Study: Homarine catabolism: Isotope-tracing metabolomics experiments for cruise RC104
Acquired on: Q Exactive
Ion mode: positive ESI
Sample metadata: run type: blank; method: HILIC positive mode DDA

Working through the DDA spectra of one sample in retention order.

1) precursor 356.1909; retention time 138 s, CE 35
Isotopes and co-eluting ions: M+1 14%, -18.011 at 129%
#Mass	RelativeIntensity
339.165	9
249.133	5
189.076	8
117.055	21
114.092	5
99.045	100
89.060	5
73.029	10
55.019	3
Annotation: Composition C14H30NO9+; not identified further.
Peak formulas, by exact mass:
73.029 C3H5O2+
89.060 C4H9O2+
99.045 C5H7O2+
117.055 C5H9O3+
189.076 C8H13O5+ (loss of C6H17NO4)
249.133 C11H21O6+ (loss of C3H9NO3)

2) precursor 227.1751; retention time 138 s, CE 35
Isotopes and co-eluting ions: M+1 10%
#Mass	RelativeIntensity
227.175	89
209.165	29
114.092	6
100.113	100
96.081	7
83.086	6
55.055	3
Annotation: Composition C12H23N2O2+; not identified further.
Peak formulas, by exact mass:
83.086 C6H11+ (loss of C6H12N2O2)
96.081 C6H10N+ (loss of C6H13NO2)
100.113 C6H14N+ (loss of C6H9NO2)
114.092 C6H12NO+ (loss of C6H11NO)
209.165 C12H21N2O+ (loss of H2O)
227.175 C12H23N2O2+ (precursor)

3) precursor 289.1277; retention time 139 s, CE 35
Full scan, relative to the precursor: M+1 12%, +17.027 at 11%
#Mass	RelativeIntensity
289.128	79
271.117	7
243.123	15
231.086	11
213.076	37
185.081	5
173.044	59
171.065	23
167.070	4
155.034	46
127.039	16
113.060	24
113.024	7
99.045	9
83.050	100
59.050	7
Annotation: Composition C13H21O7+; not identified further.
Peak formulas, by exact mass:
59.050 C3H7O+
83.050 C5H7O+
99.045 C5H7O2+ (loss of C8H14O5)
113.024 C5H5O3+ (loss of C8H16O4)
113.060 C6H9O2+ (loss of C7H12O5)
127.039 C6H7O3+ (loss of C7H14O4)
155.034 C7H7O4+ (loss of C6H14O3)
171.065 C8H11O4+ (loss of C5H10O3)
173.044 C7H9O5+ (loss of C6H12O2)
185.081 C9H13O4+ (loss of C4H8O3)
213.076 C10H13O5+ (loss of C3H8O2)
231.086 C10H15O6+ (loss of C3H6O)
243.123 C12H19O5+ (loss of CH2O2)
271.117 C13H19O6+ (loss of H2O)
289.128 C13H21O7+ (precursor)

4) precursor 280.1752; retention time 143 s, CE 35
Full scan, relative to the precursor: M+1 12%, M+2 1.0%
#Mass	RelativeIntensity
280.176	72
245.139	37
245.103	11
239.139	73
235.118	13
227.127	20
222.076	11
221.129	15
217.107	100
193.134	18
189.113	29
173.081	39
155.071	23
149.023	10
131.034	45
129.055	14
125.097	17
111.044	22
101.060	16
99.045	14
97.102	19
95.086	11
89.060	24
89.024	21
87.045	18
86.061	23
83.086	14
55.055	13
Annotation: Composition C12H26NO6+; not identified further.
Peak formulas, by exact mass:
55.055 C4H7+
83.086 C6H11+ (loss of C6H15NO6)
87.045 C4H7O2+ (loss of C8H19NO4)
89.024 C3H5O3+ (loss of C9H21NO3)
89.060 C4H9O2+ (loss of C8H17NO4)
95.086 C7H11+ (loss of C5H15NO6)
97.102 C7H13+ (loss of C5H13NO6)
99.045 C5H7O2+ (loss of C7H19NO4)
101.060 C5H9O2+ (loss of C7H17NO4)
111.044 C6H7O2+ (loss of C6H19NO4)
125.097 C8H13O+ (loss of C4H13NO5)
129.055 C6H9O3+ (loss of C6H17NO3)
131.034 C5H7O4+ (loss of C7H19NO2)
189.113 C9H17O4+ (loss of C3H9NO2)
217.107 C10H17O5+ (loss of C2H9NO)
235.118 C10H19O6+ (loss of C2H7N)
245.139 C12H21O5+ (loss of H2O + NH3)
280.176 C12H26NO6+ (precursor)

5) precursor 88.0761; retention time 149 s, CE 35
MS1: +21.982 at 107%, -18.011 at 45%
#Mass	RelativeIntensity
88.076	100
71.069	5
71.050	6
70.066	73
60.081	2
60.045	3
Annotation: Composition C4H10NO+; not identified further.
Structure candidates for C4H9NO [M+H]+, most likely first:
3-methylazetidin-2-ol, CC1CNC1O 0.07
3-aminobut-3-en-2-ol, C=C(N)C(C)O 0.07
2-(1-Aziridinyl)ethanol, OCCN1CC1 0.06
2-aminobut-3-en-2-ol, C=CC(C)(N)O 0.04
none of these 0.76
Peak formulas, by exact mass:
60.045 C2H6NO+ (loss of C2H4)
70.066 C4H8N+ (loss of H2O)
71.050 C4H7O+ (loss of NH3)
88.076 C4H10NO+ (precursor)

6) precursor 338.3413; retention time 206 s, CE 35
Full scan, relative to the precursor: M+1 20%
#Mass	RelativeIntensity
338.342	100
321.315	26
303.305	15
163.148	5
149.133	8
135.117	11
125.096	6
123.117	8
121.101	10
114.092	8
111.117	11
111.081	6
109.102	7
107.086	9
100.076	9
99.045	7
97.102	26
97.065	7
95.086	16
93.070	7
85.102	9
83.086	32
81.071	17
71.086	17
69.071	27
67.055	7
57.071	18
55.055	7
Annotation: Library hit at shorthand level: FA 22:1 amide | C22H43NO | [M+H]+.
Peak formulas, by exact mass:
55.055 C4H7+
57.071 C4H9+
67.055 C5H7+
69.071 C5H9+
71.086 C5H11+
81.071 C6H9+
83.086 C6H11+
85.102 C6H13+
93.070 C7H9+
95.086 C7H11+
97.065 C6H9O+
97.102 C7H13+
100.076 C5H10NO+
107.086 C8H11+
109.102 C8H13+
111.081 C7H11O+
111.117 C8H15+
114.092 C6H12NO+
121.101 C9H13+
123.117 C9H15+
125.096 C8H13O+
135.117 C10H15+
149.133 C11H17+ (loss of C11H27NO)
163.148 C12H19+ (loss of C10H25NO)
303.305 C22H39+ (loss of H2O + NH3)
321.315 C22H41O+ (loss of NH3)
338.342 C22H44NO+ (precursor)

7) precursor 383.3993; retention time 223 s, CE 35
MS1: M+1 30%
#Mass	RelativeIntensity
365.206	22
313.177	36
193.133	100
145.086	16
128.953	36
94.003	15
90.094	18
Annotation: Unknown.

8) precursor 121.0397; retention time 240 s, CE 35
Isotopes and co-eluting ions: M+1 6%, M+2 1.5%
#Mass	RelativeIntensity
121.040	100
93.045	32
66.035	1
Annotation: Composition C6H5N2O+; not identified further.
Structure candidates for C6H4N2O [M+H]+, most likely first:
2-formylpyrrole-1-carbonitrile, N#Cn1cccc1C=O 0.04
pyrrolo[1,2-a]imidazol-5-one, O=C1C=Cc2nccn21 0.04
5-formyl-1H-pyrrole-2-carbonitrile, N#Cc1ccc(C=O)[nH]1 0.04
none of these 0.88
Peak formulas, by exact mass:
66.035 C4H4N+ (loss of C2HNO)
93.045 C5H5N2+ (loss of CO)
121.040 C6H5N2O+ (precursor)

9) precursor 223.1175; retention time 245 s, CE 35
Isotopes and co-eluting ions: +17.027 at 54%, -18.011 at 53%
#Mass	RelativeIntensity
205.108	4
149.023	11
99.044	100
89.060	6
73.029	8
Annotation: Likely formula C9H18O6 ([M+H]+, ion C9H19O6+).
Structure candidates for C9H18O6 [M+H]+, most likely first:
O=C(CCOCCOCCO)OCCO (in silico) 0.07
O=C(CCO)OCCOCCOCCO (in silico) 0.07
2-[1,1-bis(2-hydroxyethoxy)prop-1-en-2-yloxy]ethanol, CC(OCCO)=C(OCCO)OCCO 0.05
none of these 0.81
Peak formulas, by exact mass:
73.029 C3H5O2+ (loss of C6H14O4)
89.060 C4H9O2+ (loss of C5H10O4)
99.044 C5H7O2+ (loss of C4H12O4)

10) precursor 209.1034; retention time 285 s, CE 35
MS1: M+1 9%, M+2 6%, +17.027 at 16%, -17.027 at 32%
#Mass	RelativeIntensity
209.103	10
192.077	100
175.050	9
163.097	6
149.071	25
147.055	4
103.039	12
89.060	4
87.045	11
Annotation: Composition C9H13N4O2+; not identified further.
Peak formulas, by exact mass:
87.045 C4H7O2+ (loss of C5H6N4)
147.055 C8H7N2O+ (loss of CH6N2O)
149.071 C8H9N2O+ (loss of CH4N2O)
192.077 C9H10N3O2+ (loss of NH3)
209.103 C9H13N4O2+ (precursor)

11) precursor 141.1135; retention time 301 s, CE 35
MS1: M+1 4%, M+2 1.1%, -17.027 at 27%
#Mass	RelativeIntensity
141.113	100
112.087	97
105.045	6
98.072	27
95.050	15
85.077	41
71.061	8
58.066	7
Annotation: Putatively Methenamine (C6H12N4, [M+H]+): C1N2CN3CN1CN(C2)C3.
Peak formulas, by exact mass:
58.066 C3H8N+ (loss of C3H5N3)
71.061 C3H7N2+ (loss of C3H6N2)
85.077 C4H9N2+ (loss of C2H4N2)
98.072 C4H8N3+ (loss of C2H5N)
112.087 C5H10N3+ (loss of CH3N)
141.113 C6H13N4+ (precursor)

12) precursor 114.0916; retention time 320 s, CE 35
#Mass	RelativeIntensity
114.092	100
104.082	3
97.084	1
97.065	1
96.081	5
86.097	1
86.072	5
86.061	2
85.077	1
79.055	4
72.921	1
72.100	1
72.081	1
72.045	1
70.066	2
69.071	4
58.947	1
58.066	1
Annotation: Composition C6H12NO+; not identified further.
Structure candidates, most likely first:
Caprolactam, OC1=NCCCCC1 as [M+H]+ 0.11
Leucine, CC(C)CC(N)C(=O)O as [M+H-H2O]+ 0.04
none of these 0.85
Peak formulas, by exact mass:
58.066 C3H8N+ (loss of C3H4O)
69.071 C5H9+ (loss of CH3NO)
70.066 C4H8N+ (loss of C2H4O)
72.045 C3H6NO+ (loss of C3H6)
72.081 C4H10N+ (loss of C2H2O)
79.055 C6H7+ (loss of H2O + NH3)
86.061 C4H8NO+ (loss of C2H4)
86.097 C5H12N+ (loss of CO)
96.081 C6H10N+ (loss of H2O)
97.065 C6H9O+ (loss of NH3)
114.092 C6H12NO+ (precursor)

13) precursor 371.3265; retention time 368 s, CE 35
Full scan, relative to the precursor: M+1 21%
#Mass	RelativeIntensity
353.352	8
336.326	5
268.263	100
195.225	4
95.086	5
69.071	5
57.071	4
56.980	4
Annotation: Composition C21H43N2O3+; not identified further.
Peak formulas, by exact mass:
69.071 C5H9+
95.086 C7H11+
268.263 C17H34NO+ (loss of C4H9NO2)

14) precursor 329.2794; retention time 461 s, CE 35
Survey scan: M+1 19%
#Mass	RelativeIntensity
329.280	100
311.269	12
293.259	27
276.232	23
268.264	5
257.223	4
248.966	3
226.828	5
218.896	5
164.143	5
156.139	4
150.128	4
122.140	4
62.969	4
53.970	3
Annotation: Composition C18H37N2O3+; not identified further.
Peak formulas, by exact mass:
150.128 C10H16N+ (loss of C8H21NO3)
156.139 C9H18NO+ (loss of C9H19NO2)
164.143 C11H18N+ (loss of C7H19NO3)
257.223 C14H29N2O2+ (loss of C4H8O)
268.264 C17H34NO+ (loss of CH3NO2)
276.232 C18H30NO+ (loss of 2 H2O + NH3)
293.259 C18H33N2O+ (loss of 2 H2O)
311.269 C18H35N2O2+ (loss of H2O)
329.280 C18H37N2O3+ (precursor)

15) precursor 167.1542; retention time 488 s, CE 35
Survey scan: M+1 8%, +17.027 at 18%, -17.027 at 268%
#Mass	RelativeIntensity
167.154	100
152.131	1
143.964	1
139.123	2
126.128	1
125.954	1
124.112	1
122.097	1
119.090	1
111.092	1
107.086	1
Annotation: Composition C10H19N2+; not identified further.
Peak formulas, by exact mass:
107.086 C8H11+ (loss of C2H8N2)
111.092 C6H11N2+ (loss of C4H8)
122.097 C8H12N+ (loss of C2H7N)
124.112 C8H14N+ (loss of C2H5N)
126.128 C8H16N+ (loss of C2H3N)
139.123 C8H15N2+ (loss of C2H4)
167.154 C10H19N2+ (precursor)

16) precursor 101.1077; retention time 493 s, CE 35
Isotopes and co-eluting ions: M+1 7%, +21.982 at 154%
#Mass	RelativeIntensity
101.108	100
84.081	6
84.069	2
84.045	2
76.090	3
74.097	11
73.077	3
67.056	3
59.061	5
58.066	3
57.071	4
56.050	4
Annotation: Likely formula C5H12N2 ([M+H]+, ion C5H13N2+).
Peak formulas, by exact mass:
56.050 C3H6N+ (loss of C2H7N)
57.071 C4H9+ (loss of CH4N2)
58.066 C3H8N+ (loss of C2H5N)
59.061 C2H7N2+ (loss of C3H6)
73.077 C3H9N2+ (loss of C2H4)
74.097 C4H12N+ (loss of HCN)
84.081 C5H10N+ (loss of NH3)
101.108 C5H13N2+ (precursor)

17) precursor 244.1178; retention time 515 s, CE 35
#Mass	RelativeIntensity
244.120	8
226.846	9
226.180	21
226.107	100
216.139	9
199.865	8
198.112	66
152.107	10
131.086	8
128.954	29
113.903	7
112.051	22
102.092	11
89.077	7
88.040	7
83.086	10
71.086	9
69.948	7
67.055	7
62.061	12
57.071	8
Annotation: Composition C11H18NO5+; not identified further.
Peak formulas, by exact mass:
57.071 C4H9+ (loss of C7H9NO5)
62.061 C2H8NO+ (loss of C9H10O4)
67.055 C5H7+ (loss of C6H11NO5)
71.086 C5H11+ (loss of C6H7NO5)
83.086 C6H11+ (loss of C5H7NO5)
88.040 C3H6NO2+ (loss of C8H12O3)
102.092 C5H12NO+ (loss of C6H6O4)
131.086 C10H11+ (loss of CH7NO5)
152.107 C9H14NO+ (loss of C2H4O4)
198.112 C10H16NO3+ (loss of CH2O2)
226.107 C11H16NO4+ (loss of H2O)
244.120 C11H18NO5+ (precursor)

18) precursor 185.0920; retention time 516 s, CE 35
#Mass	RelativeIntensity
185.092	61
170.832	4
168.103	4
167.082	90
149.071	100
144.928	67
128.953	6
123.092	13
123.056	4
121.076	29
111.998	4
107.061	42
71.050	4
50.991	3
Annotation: Likely formula C8H12N2O3 ([M+H]+, ion C8H13N2O3+).
Structure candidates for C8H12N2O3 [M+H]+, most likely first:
4-pyrazin-2-ylbutane-1,2,3-triol, OCC(O)C(O)Cc1cnccn1 0.18
3-[3-(hydroxymethyl)pyrazin-2-yl]propane-1,2-diol, OCc1nccnc1CC(O)CO 0.18
none of these 0.64
Peak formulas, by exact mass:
107.061 C6H7N2+ (loss of C2H6O3)
121.076 C7H9N2+ (loss of CH2O2 + H2O)
123.056 C6H7N2O+ (loss of C2H6O2)
123.092 C7H11N2+ (loss of CH2O3)
149.071 C8H9N2O+ (loss of 2 H2O)
167.082 C8H11N2O2+ (loss of H2O)
185.092 C8H13N2O3+ (precursor)

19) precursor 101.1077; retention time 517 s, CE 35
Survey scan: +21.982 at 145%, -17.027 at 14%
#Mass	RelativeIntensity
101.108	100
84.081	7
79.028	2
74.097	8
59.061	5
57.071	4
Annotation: Likely formula C5H12N2 ([M+H]+, ion C5H13N2+).
Peak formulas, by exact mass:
57.071 C4H9+ (loss of CH4N2)
59.061 C2H7N2+ (loss of C3H6)
74.097 C4H12N+ (loss of HCN)
84.081 C5H10N+ (loss of NH3)
101.108 C5H13N2+ (precursor)

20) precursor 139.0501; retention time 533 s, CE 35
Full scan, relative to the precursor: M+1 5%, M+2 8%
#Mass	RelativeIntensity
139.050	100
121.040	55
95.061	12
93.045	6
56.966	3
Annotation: Composition C6H7N2O2+; not identified further.
Peak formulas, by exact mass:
93.045 C5H5N2+ (loss of CH2O2)
95.061 C5H7N2+ (loss of CO2)
121.040 C6H5N2O+ (loss of H2O)
139.050 C6H7N2O2+ (precursor)

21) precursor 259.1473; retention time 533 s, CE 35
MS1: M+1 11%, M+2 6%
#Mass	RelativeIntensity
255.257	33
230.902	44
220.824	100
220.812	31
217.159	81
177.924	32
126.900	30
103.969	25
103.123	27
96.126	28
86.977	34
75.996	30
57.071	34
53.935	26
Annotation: No confident match or formula.

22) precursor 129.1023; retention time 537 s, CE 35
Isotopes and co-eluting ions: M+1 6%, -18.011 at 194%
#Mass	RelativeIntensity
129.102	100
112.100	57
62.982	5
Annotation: Composition C6H13N2O+; not identified further.
